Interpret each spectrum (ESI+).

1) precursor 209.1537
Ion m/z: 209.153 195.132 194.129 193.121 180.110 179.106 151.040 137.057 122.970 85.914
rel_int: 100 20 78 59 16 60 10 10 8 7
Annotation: Composition C13H21O2+; not identified further. RT = 4.3 min.
Peaks: 209.153: C13H21O2+ precursor; 194.129: C12H18O2+•; 193.121: C12H17O2+ (CH4 lost); 179.106: C11H15O2+ (C2H6 lost)

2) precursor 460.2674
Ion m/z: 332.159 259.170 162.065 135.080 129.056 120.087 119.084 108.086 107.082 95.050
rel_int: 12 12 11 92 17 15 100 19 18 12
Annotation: Composition C26H38NO6+; not identified further. RT = 5.0 min.
Peaks: 332.159: C19H24O5+•; 259.170: C17H23O2+; 135.080: C9H11O+; 119.084: C9H11+; 95.050: C6H7O+

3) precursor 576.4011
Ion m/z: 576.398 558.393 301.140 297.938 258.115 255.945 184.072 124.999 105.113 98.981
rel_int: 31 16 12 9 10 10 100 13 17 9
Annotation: lysophosphatidylcholine; LPC 22:2; C30H58NO7P; [M+H]+. RT = 7.3 min.
Peaks: 576.398: C30H59NO7P+ precursor; 558.393: C30H57NO6P+ (H2O lost); 301.140: C11H26O7P+; 184.072: C5H15NO4P+; 124.999: C2H6O4P+

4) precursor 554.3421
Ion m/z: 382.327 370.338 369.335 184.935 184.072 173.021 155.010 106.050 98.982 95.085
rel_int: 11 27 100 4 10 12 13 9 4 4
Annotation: Composition C26H53NO9P+; not identified further. Class: Glycerophospholipids. RT = 7.5 min.
Peaks: 369.335: C23H45O3+ (C3H8NO6P lost); 184.072: C5H15NO4P+; 173.021: C3H10O6P+; 155.010: C3H8O5P+; 106.050: C3H8NO3+; 95.085: C7H11+

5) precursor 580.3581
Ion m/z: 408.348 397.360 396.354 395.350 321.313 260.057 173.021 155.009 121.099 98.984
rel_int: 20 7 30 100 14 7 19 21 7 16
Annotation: Ion C28H55NO9P+, likely [M+H]+ of C28H54NO9P; structure open. Class: Glycerophospholipids. RT = 7.7 min.
Peaks: 408.348: C25H46NO3+ (C3H9O6P lost); 395.350: C25H47O3+ (C3H8NO6P lost); 321.313: C22H41O+; 173.021: C3H10O6P+; 155.009: C3H8O5P+; 98.984: H4O4P+

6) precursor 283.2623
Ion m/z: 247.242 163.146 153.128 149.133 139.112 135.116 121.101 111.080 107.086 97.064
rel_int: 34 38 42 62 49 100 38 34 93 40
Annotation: Ion C18H35O2+, likely [M+H]+ of C18H34O2; structure open. RT = 9.3 min.
Peaks: 247.242: C18H31+ (2 H2O lost); 149.133: C11H17+ (C7H18O2 lost); 139.112: C9H15O+ (C9H20O lost); 135.116: C10H15+ (C8H20O2 lost); 121.101: C9H13+ (C9H22O2 lost); 111.080: C7H11O+ (C11H24O lost); 107.086: C8H11+ (C10H24O2 lost); 97.064: C6H9O+ (C12H26O lost)

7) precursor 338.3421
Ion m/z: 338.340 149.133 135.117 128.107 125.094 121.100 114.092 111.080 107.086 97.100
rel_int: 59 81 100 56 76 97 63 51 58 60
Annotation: Best ion formula, uncertain: C22H44NO+. RT = 10.5 min.
Peaks: 338.340: C22H44NO+ precursor; 149.133: C11H17+ (C11H27NO lost); 135.117: C10H15+; 128.107: C7H14NO+; 121.100: C9H13+; 114.092: C6H12NO+; 111.080: C7H11O+; 107.086: C8H11+; 97.100: C7H13+

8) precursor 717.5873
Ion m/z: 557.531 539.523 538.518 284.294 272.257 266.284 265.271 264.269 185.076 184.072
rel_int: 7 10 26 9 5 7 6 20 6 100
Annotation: Fragments are those of a sphingomyelin. Mass fits SM 35:1;O2, C40H81N2O6P, as [M+H]+. RT = 11.2 min.
Peaks: 557.531: C38H69O2+ (C2H13N2O4P lost); 538.518: C34H68NO3+ (C6H14NO3P lost); 284.294: C18H38NO+; 272.257: C16H34NO2+; 266.284: C18H36N+; 264.269: C18H34N+; 184.072: C5H15NO4P+

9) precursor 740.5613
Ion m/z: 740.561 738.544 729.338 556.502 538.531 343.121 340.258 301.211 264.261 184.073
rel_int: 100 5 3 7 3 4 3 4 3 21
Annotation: Level 3: PC O-34:4 | C42H78NO7P | [M+H]+. RT = 11.3 min.
Peaks: 740.561: C42H79NO7P+ precursor; 340.258: C16H39NO4P+; 184.073: C5H15NO4P+

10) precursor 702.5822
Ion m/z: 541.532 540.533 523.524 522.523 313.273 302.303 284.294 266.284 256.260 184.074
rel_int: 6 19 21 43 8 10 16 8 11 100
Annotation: Formula only (level 4): C40H79NO8, [M+H]+. RT = 11.6 min.
Peaks: 541.532: C38H69O+ (C2H11NO7 lost); 540.533: C34H70NO3+ (C6H10O5 lost); 522.523: C34H68NO2+ (C6H12O6 lost); 313.273: C19H37O3+; 302.303: C18H40NO2+; 284.294: C18H38NO+; 266.284: C18H36N+; 184.074: C9H12O4+•

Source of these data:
Species: Homo sapiens
MS platform: maXis
Preparation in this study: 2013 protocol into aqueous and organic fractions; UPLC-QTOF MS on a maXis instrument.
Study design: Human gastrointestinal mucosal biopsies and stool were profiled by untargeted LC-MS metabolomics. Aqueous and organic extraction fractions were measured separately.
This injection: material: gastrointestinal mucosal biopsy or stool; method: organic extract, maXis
Dataset: Human dataset
